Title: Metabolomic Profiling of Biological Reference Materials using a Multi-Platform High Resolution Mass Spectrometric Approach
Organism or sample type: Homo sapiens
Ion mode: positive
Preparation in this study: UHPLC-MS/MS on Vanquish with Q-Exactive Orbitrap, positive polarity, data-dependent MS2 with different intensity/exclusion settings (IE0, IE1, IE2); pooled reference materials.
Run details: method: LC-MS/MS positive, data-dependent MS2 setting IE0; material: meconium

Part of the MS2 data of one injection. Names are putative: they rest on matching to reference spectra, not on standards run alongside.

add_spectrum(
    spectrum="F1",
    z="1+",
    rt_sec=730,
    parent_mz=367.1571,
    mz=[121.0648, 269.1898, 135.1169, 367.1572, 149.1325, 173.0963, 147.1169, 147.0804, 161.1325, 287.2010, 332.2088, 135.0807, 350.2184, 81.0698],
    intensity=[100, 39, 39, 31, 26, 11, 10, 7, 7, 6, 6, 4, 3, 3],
    ion=["C8H9O+", "C19H25O+ (piece *C1CCC2C3CCC4=CC(=O)C=CC4(C)C3CCC12C)", "C10H15+", "precursor", "C11H17+", "C12H13O+ (loss of C7H14O4S)", "C11H15+", "C10H11O+", "C12H17+", "C19H27O2+ (piece *OC1CCC2C3CCC4=CC(=O)C=CC4(C)C3CCC12C)", "", "C9H11O+", "", "C6H9+"]
)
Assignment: Putatively boldenone sulfate (C19H26O5S, [M+H]+): C1CC2C3CCC4=CC(=O)C=CC4(C)C3CCC2(C)C1OS(=O)(=O)O. Belongs to Lipids and lipid-like molecules / Steroids and steroid derivatives.

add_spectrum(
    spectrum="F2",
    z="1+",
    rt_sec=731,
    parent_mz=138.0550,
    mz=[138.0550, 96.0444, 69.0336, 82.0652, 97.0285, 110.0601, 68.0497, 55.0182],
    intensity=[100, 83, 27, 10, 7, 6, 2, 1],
    ion=["precursor", "C5H6NO+ (loss of C2H2O)", "C4H5O+ (loss of C3H3NO)", "C5H8N+ (loss of C2O2)", "C5H5O2+ (loss of C2H3N)", "C6H8NO+ (loss of CO)", "", ""]
)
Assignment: Ion formula C7H8NO2+; adduct and structure open. Possibly formed in the source.

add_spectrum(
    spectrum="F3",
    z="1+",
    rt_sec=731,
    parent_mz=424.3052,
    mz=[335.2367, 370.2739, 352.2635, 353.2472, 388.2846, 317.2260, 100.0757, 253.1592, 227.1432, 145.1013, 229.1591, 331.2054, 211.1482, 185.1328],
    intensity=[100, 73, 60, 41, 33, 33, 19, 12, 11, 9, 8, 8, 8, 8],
    ion=["C24H31O+ (loss of H11NO4)", "C24H36NO2+ (loss of 3 H2O)", "C24H34NO+ (loss of H8O4)", "C24H33O2+ (loss of H9NO3)", "C24H38NO3+ (loss of 2 H2O)", "", "C5H10NO+", "", "C16H19O+ (loss of C8H23NO4)", "C11H13+", "C16H21O+ (loss of C8H21NO4)", "", "C16H19+", "C14H17+"]
)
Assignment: C24H42NO5+; most likely C24H41NO5 as [M+H]+. No structure assigned. Likely class: Steroids and steroid derivatives.
Structure candidates, most likely first: 6% CC(CCC(N)=O)C1CCC2C3C(O)C(O)C4CC(O)CCC4(C)C3CC(O)C12C as [M+H]+ (in silico) | 4% 7-Ketodeoxycholic acid, CC(CCC(=O)O)C1CCC2C3C(=O)CC4CC(O)CCC4(C)C3CC(O)C12C as [M+NH4]+ | 3% CC(CCC(=O)O)C1CCC2C3C(CC(O)C12C)C1(C)CCC(O)CC1CC3(N)O as [M+H]+ | 87% none of these

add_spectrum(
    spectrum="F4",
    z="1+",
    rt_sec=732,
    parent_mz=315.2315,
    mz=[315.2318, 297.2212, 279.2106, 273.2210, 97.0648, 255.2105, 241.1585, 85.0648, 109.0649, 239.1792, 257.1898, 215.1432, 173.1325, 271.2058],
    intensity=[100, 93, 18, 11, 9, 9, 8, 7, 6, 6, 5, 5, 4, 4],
    ion=["precursor", "C21H29O+ (loss of H2O)", "C21H27+ (loss of 2 H2O)", "C19H29O+ (loss of C2H2O)", "C6H9O+", "C19H27+ (loss of C2H4O2)", "C17H21O+ (loss of C4H10O)", "C5H9O+", "C7H9O+", "C18H23+ (loss of C3H8O2)", "C18H25O+ (loss of C3H6O)", "C15H19O+ (loss of C6H12O)", "C13H17+ (loss of C8H14O2)", "C19H27O+ (loss of C2H4O)"]
)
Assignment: Ion formula C21H31O2+; adduct and structure open. Likely class: Steroids and steroid derivatives.

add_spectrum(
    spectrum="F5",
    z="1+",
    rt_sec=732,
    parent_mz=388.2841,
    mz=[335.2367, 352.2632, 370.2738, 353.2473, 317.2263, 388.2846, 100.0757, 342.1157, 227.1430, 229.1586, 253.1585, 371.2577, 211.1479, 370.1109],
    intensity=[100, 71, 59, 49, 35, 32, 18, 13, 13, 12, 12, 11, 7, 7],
    ion=["C24H31O+ (loss of 2 H2O + NH3)", "C24H34NO+ (loss of 2 H2O)", "C24H36NO2+ (loss of H2O)", "C24H33O2+ (loss of H2O + NH3)", "C24H29+ (loss of H9NO3)", "precursor", "C5H10NO+", "", "C16H19O+ (loss of C8H19NO2)", "C16H21O+ (loss of C8H17NO2)", "", "C24H35O3+ (loss of NH3)", "C16H19+ (loss of C8H19NO3)", ""]
)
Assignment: Ion formula C24H38NO3+; adduct and structure open. Likely class: Steroids and steroid derivatives. Possibly an in-source product of F3.

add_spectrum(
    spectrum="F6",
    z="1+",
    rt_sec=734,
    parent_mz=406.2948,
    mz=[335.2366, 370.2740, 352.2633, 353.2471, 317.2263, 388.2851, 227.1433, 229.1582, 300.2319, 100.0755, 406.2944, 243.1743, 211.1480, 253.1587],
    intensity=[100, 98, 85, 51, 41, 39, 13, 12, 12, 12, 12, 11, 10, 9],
    ion=["C24H31O+ (loss of H9NO3)", "C24H36NO2+ (loss of 2 H2O)", "C24H34NO+ (loss of 3 H2O)", "C24H33O2+ (loss of 2 H2O + NH3)", "C24H29+ (loss of H11NO4)", "C24H38NO3+ (loss of H2O)", "", "C16H21O+ (loss of C8H19NO3)", "C20H30NO+ (loss of C4H10O3)", "C5H10NO+", "precursor", "C17H23O+ (loss of C7H17NO3)", "C16H19+ (loss of C8H21NO4)", ""]
)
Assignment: Ion formula C24H40NO4+; adduct and structure open. Likely class: Steroids and steroid derivatives.

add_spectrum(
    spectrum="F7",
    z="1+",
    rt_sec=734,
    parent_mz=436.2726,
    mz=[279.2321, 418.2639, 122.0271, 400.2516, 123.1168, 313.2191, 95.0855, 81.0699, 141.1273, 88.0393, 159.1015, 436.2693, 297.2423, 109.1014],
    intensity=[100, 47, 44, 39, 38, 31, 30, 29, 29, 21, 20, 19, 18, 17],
    ion=["C18H31O2+ (loss of C3H11NO4S)", "", "C3H8NO2S+", "C21H38NO4S+ (loss of 2 H2O)", "C9H15+", "C18H33O2S+ (loss of C3H9NO4)", "C7H11+", "C6H9+", "C9H17O+", "C3H6NO2+", "C8H15O3+", "precursor", "C18H33O3+ (loss of C3H9NO3S)", "C8H13+"]
)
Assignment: C21H42NO6S+; most likely C21H41NO6S as [M+H]+. No structure assigned. Likely class: Fatty Acyls.

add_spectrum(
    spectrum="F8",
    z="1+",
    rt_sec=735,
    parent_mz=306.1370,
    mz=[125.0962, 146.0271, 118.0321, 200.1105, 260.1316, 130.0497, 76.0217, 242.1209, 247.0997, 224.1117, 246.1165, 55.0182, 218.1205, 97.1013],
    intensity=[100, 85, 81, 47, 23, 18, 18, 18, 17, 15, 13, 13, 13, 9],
    ion=["C8H13O+ (loss of C5H11NO4S)", "C5H8NO2S+ (loss of C8H16O3)", "C4H8NOS+ (loss of C9H16O4)", "C10H18NOS+ (loss of C3H6O4)", "C12H22NO3S+ (loss of CH2O2)", "C5H8NO3+ (loss of C8H16O2S)", "C2H6NS+", "C12H20NO2S+ (loss of CH2O2 + H2O)", "C11H19O4S+ (loss of C2H5NO)", "", "C11H20NO3S+ (loss of C2H4O2)", "C3H3O+", "C10H20NO2S+ (loss of C3H4O3)", "C7H13+"]
)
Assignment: C13H24NO5S+; most likely C13H23NO5S as [M+H]+. No structure assigned. Likely class: Carboxylic acids and derivatives.

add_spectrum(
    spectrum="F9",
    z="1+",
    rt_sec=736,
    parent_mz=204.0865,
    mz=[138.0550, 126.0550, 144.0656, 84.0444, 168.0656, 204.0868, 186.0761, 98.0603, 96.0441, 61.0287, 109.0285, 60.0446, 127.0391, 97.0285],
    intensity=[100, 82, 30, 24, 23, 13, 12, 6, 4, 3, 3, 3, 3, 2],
    ion=["C7H8NO2+ (loss of CH6O3)", "C6H8NO2+ (loss of C2H6O3)", "C6H10NO3+ (loss of C2H4O2)", "C4H6NO+ (loss of C4H8O4)", "C8H10NO3+ (loss of 2 H2O)", "precursor", "C8H12NO4+ (loss of H2O)", "C5H8NO+ (loss of C3H6O4)", "", "", "", "", "", ""]
)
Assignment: Ion formula C8H14NO5+; adduct and structure open. Likely class: Organooxygen compounds.

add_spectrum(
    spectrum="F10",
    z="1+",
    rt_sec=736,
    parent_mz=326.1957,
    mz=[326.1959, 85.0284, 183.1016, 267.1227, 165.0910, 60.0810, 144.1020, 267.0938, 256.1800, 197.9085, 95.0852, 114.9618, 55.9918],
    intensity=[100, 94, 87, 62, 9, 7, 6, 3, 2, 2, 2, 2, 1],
    ion=["precursor", "C4H5O2+", "C10H15O3+ (loss of C7H13NO2)", "C14H19O5+ (loss of C3H9N)", "C10H13O2+ (loss of C7H15NO3)", "C3H10N+", "C7H14NO2+ (loss of C10H14O3)", "", "", "", "", "", ""]
)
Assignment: Lipid: CAR 10:3;O (C17H27NO5, [M+H]+). The places of the oxygens and of any double bond are not determined.

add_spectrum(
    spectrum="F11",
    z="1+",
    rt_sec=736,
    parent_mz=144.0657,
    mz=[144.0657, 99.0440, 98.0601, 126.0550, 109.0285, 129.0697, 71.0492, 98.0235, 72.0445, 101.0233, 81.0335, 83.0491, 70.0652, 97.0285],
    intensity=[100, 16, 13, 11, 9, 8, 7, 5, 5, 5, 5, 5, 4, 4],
    ion=["precursor", "C5H7O2+ (loss of CH3NO)", "C5H8NO+ (loss of CH2O2)", "C6H8NO2+ (loss of H2O)", "C6H5O2+ (loss of H2O + NH3)", "", "C4H7O+ (loss of C2H3NO2)", "C4H4NO2+ (loss of C2H6O)", "C3H6NO+ (loss of C3H4O2)", "C4H5O3+ (loss of C2H5N)", "C5H5O+ (loss of CH5NO2)", "C5H7O+ (loss of CH3NO2)", "C4H8N+ (loss of C2H2O3)", "C5H5O2+ (loss of CH5NO)"]
)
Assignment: Ion formula C6H10NO3+; adduct and structure open. Possibly formed in the source.

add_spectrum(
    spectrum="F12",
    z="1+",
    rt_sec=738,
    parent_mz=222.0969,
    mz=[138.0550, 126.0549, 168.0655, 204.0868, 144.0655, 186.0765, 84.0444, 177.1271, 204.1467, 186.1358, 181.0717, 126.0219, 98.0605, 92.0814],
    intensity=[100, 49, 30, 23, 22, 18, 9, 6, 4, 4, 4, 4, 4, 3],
    ion=["C7H8NO2+ (loss of CH8O4)", "C6H8NO2+ (loss of C2H8O4)", "C8H10NO3+ (loss of 3 H2O)", "C8H14NO5+ (loss of H2O)", "C6H10NO3+ (loss of C2H6O3)", "C8H12NO4+ (loss of 2 H2O)", "C4H6NO+ (loss of C4H10O5)", "", "", "", "", "", "C5H8NO+ (loss of C3H8O5)", ""]
)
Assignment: Level 2: N-acetylglucosamine | C8H15NO6 | [M+H]+ | CC(=O)NC1C(O)OC(CO)C(O)C1O Alternative with the same formula: N-Acetyl-D-Mannosamine (CC(=O)NC(C=O)C(O)C(O)C(O)CO). Compound class: Organic oxygen compounds > Organooxygen compounds.

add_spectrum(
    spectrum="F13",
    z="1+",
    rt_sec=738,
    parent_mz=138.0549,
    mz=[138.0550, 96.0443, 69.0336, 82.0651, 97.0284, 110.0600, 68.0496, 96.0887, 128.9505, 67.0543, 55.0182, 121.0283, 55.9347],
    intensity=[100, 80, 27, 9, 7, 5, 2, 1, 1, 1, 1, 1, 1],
    ion=["precursor", "C5H6NO+ (loss of C2H2O)", "C4H5O+ (loss of C3H3NO)", "C5H8N+ (loss of C2O2)", "C5H5O2+ (loss of C2H3N)", "C6H8NO+ (loss of CO)", "", "", "", "", "", "", ""]
)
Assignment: Ion formula C7H8NO2+; adduct and structure open. Possibly formed in the source.

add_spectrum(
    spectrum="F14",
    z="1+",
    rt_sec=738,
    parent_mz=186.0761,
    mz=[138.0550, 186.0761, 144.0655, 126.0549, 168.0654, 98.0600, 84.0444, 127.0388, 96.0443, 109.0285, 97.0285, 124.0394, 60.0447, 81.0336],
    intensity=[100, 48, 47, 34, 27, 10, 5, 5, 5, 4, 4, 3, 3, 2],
    ion=["C7H8NO2+ (loss of CH4O2)", "precursor", "C6H10NO3+ (loss of C2H2O)", "C6H8NO2+ (loss of C2H4O2)", "C8H10NO3+ (loss of H2O)", "C5H8NO+ (loss of C3H4O3)", "C4H6NO+ (loss of C4H6O3)", "C6H7O3+ (loss of C2H5NO)", "C5H6NO+ (loss of C3H6O3)", "C6H5O2+ (loss of C2H7NO2)", "", "", "", ""]
)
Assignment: Ion formula C8H12NO4+; adduct and structure open. Likely class: Organooxygen compounds. Possibly formed in the source.

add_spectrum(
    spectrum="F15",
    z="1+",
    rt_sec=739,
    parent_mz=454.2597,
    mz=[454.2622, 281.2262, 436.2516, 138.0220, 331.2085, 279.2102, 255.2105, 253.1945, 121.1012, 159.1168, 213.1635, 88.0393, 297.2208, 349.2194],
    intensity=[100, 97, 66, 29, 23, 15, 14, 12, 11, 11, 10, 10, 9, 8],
    ion=["precursor", "C21H29+ (loss of C3H11NO5S)", "C24H38NO4S+ (loss of H2O)", "C3H8NO3S+", "C21H31OS+ (loss of C3H9NO4)", "C21H27+ (loss of C3H13NO5S)", "C19H27+ (loss of C5H13NO5S)", "C19H25+", "C9H13+", "C12H15+", "C16H21+", "C3H6NO2+", "C21H29O+ (loss of C3H11NO4S)", "C21H33O2S+ (loss of C3H7NO3)"]
)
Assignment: C24H40NO5S+; most likely C24H39NO5S as [M+H]+. No structure assigned. Likely class: Steroids and steroid derivatives.

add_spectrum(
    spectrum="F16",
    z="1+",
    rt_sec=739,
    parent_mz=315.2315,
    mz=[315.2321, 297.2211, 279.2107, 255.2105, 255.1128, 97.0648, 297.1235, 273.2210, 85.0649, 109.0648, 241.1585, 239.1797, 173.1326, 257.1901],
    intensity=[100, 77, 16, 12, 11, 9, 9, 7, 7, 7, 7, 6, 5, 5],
    ion=["precursor", "C21H29O+ (loss of H2O)", "C21H27+ (loss of 2 H2O)", "C19H27+ (loss of C2H4O2)", "", "C6H9O+", "", "C19H29O+ (loss of C2H2O)", "C5H9O+", "C7H9O+", "C17H21O+ (loss of C4H10O)", "C18H23+ (loss of C3H8O2)", "C13H17+ (loss of C8H14O2)", "C18H25O+ (loss of C3H6O)"]
)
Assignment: Ion formula C21H31O2+; adduct and structure open. Likely class: Steroids and steroid derivatives.

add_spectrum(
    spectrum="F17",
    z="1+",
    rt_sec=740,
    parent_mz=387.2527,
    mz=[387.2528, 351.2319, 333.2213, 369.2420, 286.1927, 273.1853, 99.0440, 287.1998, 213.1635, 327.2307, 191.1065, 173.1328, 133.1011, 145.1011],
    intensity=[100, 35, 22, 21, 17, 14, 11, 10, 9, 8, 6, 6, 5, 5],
    ion=["precursor", "C24H31O2+ (loss of 2 H2O)", "C24H29O+ (loss of 3 H2O)", "C24H33O3+ (loss of H2O)", "C19H26O2+•", "C18H25O2+ (loss of C6H10O2)", "C5H7O2+", "C19H27O2+ (loss of C5H8O2)", "C16H21+ (loss of C8H14O4)", "C22H31O2+ (loss of C2H4O2)", "C12H15O2+ (loss of C12H20O2)", "C13H17+", "C10H13+", "C11H13+"]
)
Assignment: Ion formula C24H35O4+; adduct and structure open. Likely class: Steroids and steroid derivatives.

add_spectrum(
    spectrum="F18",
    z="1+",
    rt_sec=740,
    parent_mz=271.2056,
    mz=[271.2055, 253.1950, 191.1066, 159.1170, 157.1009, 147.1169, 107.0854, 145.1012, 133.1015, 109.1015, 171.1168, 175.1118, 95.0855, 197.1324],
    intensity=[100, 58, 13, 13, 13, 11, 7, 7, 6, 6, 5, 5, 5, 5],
    ion=["precursor", "C19H25+ (loss of H2O)", "", "C12H15+ (loss of C7H12O)", "C12H13+ (loss of C7H14O)", "C11H15+ (loss of C8H12O)", "C8H11+ (loss of C11H16O)", "C11H13+ (loss of C8H14O)", "C10H13+ (loss of C9H14O)", "C8H13+ (loss of C11H14O)", "C13H15+ (loss of C6H12O)", "C12H15O+ (loss of C7H12)", "C7H11+ (loss of C12H16O)", "C15H17+ (loss of C4H10O)"]
)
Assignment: Ion formula C19H27O+; adduct and structure open. Likely class: Steroids and steroid derivatives.

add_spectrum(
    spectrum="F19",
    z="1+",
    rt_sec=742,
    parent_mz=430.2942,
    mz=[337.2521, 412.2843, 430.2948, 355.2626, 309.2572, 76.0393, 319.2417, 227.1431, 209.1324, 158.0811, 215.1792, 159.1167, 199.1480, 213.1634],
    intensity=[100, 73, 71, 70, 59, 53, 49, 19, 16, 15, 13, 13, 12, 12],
    ion=["C24H33O+ (loss of C2H7NO3)", "C26H38NO3+ (loss of H2O)", "precursor", "C24H35O2+ (loss of C2H5NO2)", "C23H33+ (loss of C3H7NO4)", "C2H6NO2+", "C24H31+ (loss of C2H9NO4)", "C16H19O+", "C16H17+", "C7H12NO3+", "C16H23+", "C12H15+", "C15H19+", "C16H21+"]
)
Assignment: Ion formula C26H40NO4+; adduct and structure open. Likely class: Steroids and steroid derivatives.

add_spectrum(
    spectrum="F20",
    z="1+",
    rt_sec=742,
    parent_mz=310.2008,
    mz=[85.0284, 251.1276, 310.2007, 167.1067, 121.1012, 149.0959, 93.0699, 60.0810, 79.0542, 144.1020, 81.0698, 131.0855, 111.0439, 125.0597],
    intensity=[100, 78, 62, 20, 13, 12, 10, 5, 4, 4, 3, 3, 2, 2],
    ion=["C4H5O2+", "C14H19O4+ (loss of C3H9N)", "precursor", "C10H15O2+ (loss of C7H13NO2)", "C9H13+ (loss of C8H15NO4)", "C10H13O+ (loss of C7H15NO3)", "C7H9+", "C3H10N+", "C6H7+", "", "", "", "", ""]
)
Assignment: Fragments are those of a acylcarnitine. Mass fits CAR 10:3, C17H27NO4, as [M+H]+.

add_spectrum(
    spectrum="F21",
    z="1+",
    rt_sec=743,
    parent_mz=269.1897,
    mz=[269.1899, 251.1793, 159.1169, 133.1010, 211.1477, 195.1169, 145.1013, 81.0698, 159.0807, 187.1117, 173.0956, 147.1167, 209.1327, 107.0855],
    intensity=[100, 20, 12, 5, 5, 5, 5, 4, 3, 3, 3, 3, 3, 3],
    ion=["precursor", "C19H23+ (loss of H2O)", "C12H15+ (loss of C7H10O)", "C10H13+ (loss of C9H12O)", "C16H19+ (loss of C3H6O)", "C15H15+ (loss of C4H10O)", "C11H13+ (loss of C8H12O)", "C6H9+ (loss of C13H16O)", "C11H11O+ (loss of C8H14)", "C13H15O+ (loss of C6H10)", "C12H13O+ (loss of C7H12)", "C11H15+ (loss of C8H10O)", "C16H17+ (loss of C3H8O)", "C8H11+ (loss of C11H14O)"]
)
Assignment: Ion formula C19H25O+; adduct and structure open. Likely class: Steroids and steroid derivatives.

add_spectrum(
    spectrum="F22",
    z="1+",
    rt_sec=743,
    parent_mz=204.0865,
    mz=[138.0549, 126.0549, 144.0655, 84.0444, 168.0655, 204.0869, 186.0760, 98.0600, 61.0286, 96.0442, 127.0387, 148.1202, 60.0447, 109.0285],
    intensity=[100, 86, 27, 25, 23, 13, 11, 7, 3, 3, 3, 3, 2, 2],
    ion=["C7H8NO2+ (loss of CH6O3)", "C6H8NO2+ (loss of C2H6O3)", "C6H10NO3+ (loss of C2H4O2)", "C4H6NO+ (loss of C4H8O4)", "C8H10NO3+ (loss of 2 H2O)", "precursor", "C8H12NO4+ (loss of H2O)", "C5H8NO+ (loss of C3H6O4)", "", "", "", "", "", ""]
)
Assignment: Ion formula C8H14NO5+; adduct and structure open. Likely class: Organooxygen compounds.

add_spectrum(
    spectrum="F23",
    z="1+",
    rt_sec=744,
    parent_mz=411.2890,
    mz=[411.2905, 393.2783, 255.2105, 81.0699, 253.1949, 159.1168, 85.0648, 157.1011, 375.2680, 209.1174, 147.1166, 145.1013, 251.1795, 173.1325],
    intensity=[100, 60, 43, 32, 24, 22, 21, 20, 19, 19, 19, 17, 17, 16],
    ion=["precursor", "C27H37O2+ (loss of H2O)", "C19H27+ (loss of C8H12O3)", "C6H9+", "C19H25+ (loss of C8H14O3)", "C12H15+", "C5H9O+", "C12H13+", "C27H35O+ (loss of 2 H2O)", "C12H17O3+", "C11H15+", "C11H13+", "C19H23+ (loss of C8H16O3)", "C13H17+"]
)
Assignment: Ion formula C27H39O3+; adduct and structure open.

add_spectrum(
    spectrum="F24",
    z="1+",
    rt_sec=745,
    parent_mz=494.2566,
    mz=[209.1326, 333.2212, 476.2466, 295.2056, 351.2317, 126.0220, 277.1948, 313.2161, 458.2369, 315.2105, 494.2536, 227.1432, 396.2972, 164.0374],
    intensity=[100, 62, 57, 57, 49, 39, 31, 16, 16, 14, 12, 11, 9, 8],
    ion=["C16H17+", "C24H29O+ (loss of C2H11NO5S)", "C26H38NO5S+ (loss of H2O)", "C21H27O+ (loss of C5H13NO5S)", "C24H31O2+ (loss of C2H9NO4S)", "C2H8NO3S+", "C21H25+", "C21H29O2+ (loss of C5H11NO4S)", "C26H36NO4S+ (loss of 2 H2O)", "C24H27+ (loss of C2H13NO6S)", "precursor", "C16H19O+", "", "C5H10NO3S+"]
)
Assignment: Ion formula C26H40NO6S+; adduct and structure open. Likely class: Steroids and steroid derivatives.

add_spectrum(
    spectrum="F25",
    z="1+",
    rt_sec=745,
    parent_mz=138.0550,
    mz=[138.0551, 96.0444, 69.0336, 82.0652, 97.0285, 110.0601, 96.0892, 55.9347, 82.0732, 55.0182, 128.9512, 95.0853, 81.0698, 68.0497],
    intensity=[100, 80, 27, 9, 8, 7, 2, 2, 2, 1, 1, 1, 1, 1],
    ion=["precursor", "C5H6NO+ (loss of C2H2O)", "C4H5O+ (loss of C3H3NO)", "C5H8N+ (loss of C2O2)", "C5H5O2+ (loss of C2H3N)", "C6H8NO+ (loss of CO)", "", "", "", "", "", "", "", ""]
)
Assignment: Ion formula C7H8NO2+; adduct and structure open. Possibly formed in the source.

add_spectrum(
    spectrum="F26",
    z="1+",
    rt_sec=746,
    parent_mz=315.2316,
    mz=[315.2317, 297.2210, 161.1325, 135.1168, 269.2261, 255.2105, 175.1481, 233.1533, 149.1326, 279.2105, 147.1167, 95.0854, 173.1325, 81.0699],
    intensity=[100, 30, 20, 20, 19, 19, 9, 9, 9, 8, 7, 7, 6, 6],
    ion=["precursor", "C21H29O+ (loss of H2O)", "C12H17+ (loss of C9H14O2)", "C10H15+ (loss of C11H16O2)", "C20H29+ (loss of CH2O2)", "C19H27+ (loss of C2H4O2)", "C13H19+ (loss of C8H12O2)", "C15H21O2+ (loss of C6H10)", "C11H17+ (loss of C10H14O2)", "C21H27+ (loss of 2 H2O)", "C11H15+ (loss of C10H16O2)", "C7H11+", "C13H17+ (loss of C8H14O2)", "C6H9+"]
)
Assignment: Ion formula C21H31O2+; adduct and structure open.

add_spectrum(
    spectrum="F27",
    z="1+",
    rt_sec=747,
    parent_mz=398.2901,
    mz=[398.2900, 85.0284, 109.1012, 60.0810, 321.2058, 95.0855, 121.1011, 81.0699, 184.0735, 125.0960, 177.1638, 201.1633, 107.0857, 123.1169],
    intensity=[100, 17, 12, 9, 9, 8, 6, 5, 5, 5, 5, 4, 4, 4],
    ion=["precursor", "C4H5O2+", "C8H13+", "C3H10N+", "C19H29O4+ (loss of C3H11NO)", "C7H11+", "C9H13+", "C6H9+", "C9H12O4+•", "C8H13O+", "C13H21+", "C15H21+ (loss of C7H19NO5)", "C8H11+", "C9H15+"]
)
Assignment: Lipid: CAR 15:2;O (C22H39NO5, [M+H]+).

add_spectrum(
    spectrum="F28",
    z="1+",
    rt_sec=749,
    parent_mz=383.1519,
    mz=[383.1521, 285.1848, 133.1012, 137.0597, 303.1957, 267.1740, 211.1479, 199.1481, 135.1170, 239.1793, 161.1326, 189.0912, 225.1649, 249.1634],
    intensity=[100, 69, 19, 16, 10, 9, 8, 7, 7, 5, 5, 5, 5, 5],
    ion=["precursor", "C19H25O2+ (loss of H2O4S)", "C10H13+", "C8H9O2+", "C19H27O3+ (loss of SO3)", "", "C16H19+ (loss of C3H8O6S)", "C15H19+ (loss of C4H8O6S)", "C10H15+", "C18H23+ (loss of CH4O6S)", "C12H17+", "C12H13O2+ (loss of C7H14O4S)", "", ""]
)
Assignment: Formula only (level 4): C19H26O6S, [M+H]+.

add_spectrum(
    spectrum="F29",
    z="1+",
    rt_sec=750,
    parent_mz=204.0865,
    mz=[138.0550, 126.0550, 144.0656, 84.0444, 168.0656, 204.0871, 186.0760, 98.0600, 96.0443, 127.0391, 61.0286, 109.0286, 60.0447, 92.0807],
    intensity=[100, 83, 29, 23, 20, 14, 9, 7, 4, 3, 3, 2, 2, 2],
    ion=["C7H8NO2+ (loss of CH6O3)", "C6H8NO2+ (loss of C2H6O3)", "C6H10NO3+ (loss of C2H4O2)", "C4H6NO+ (loss of C4H8O4)", "C8H10NO3+ (loss of 2 H2O)", "precursor", "C8H12NO4+ (loss of H2O)", "C5H8NO+ (loss of C3H6O4)", "", "", "", "", "", ""]
)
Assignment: Ion formula C8H14NO5+; adduct and structure open. Likely class: Organooxygen compounds.

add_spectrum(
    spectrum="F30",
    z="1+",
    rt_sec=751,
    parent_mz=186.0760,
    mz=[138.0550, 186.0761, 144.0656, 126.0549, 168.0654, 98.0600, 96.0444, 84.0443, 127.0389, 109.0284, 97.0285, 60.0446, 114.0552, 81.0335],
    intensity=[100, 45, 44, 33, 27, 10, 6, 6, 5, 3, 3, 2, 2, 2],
    ion=["C7H8NO2+ (loss of CH4O2)", "precursor", "C6H10NO3+ (loss of C2H2O)", "C6H8NO2+ (loss of C2H4O2)", "C8H10NO3+ (loss of H2O)", "C5H8NO+ (loss of C3H4O3)", "C5H6NO+ (loss of C3H6O3)", "C4H6NO+ (loss of C4H6O3)", "C6H7O3+ (loss of C2H5NO)", "", "", "", "", ""]
)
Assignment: Ion formula C8H12NO4+; adduct and structure open. Likely class: Organooxygen compounds.

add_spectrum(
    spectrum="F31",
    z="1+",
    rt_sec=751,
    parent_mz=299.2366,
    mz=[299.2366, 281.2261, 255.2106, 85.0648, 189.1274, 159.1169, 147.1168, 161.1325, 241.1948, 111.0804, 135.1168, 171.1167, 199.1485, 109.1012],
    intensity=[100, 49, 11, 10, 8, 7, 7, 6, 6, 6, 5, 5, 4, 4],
    ion=["precursor", "C21H29+ (loss of H2O)", "C19H27+ (loss of C2H4O)", "C5H9O+", "C13H17O+ (loss of C8H14)", "C12H15+ (loss of C9H16O)", "C11H15+ (loss of C10H16O)", "C12H17+ (loss of C9H14O)", "C18H25+ (loss of C3H6O)", "C7H11O+ (loss of C14H20)", "C10H15+ (loss of C11H16O)", "C13H15+ (loss of C8H16O)", "C15H19+ (loss of C6H12O)", "C8H13+ (loss of C13H18O)"]
)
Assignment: Ion formula C21H31O+; adduct and structure open. Likely class: Steroids and steroid derivatives.

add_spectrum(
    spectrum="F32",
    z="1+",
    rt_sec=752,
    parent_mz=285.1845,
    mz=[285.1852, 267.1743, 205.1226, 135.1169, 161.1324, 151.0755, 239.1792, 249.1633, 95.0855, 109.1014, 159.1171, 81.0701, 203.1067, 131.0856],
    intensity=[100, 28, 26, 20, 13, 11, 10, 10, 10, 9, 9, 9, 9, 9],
    ion=["precursor", "C19H23O+ (loss of H2O)", "C13H17O2+ (loss of C6H8)", "C10H15+ (loss of C9H10O2)", "C12H17+ (loss of C7H8O2)", "C9H11O2+ (loss of C10H14)", "C18H23+ (loss of CH2O2)", "C19H21+ (loss of 2 H2O)", "C7H11+ (loss of C12H14O2)", "C8H13+ (loss of C11H12O2)", "C12H15+ (loss of C7H10O2)", "C6H9+", "C13H15O2+ (loss of C6H10)", "C10H11+ (loss of C9H14O2)"]
)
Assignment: Ion formula C19H25O2+; adduct and structure open. Possibly an in-source product of F28.

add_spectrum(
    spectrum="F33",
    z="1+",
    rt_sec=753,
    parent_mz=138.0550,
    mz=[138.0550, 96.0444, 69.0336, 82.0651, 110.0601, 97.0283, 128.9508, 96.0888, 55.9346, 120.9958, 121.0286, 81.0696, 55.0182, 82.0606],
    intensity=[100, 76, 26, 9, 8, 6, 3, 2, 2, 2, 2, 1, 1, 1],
    ion=["precursor", "C5H6NO+ (loss of C2H2O)", "C4H5O+ (loss of C3H3NO)", "C5H8N+ (loss of C2O2)", "C6H8NO+ (loss of CO)", "C5H5O2+ (loss of C2H3N)", "", "", "", "", "", "", "", ""]
)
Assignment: Ion formula C7H8NO2+; adduct and structure open. Possibly formed in the source.
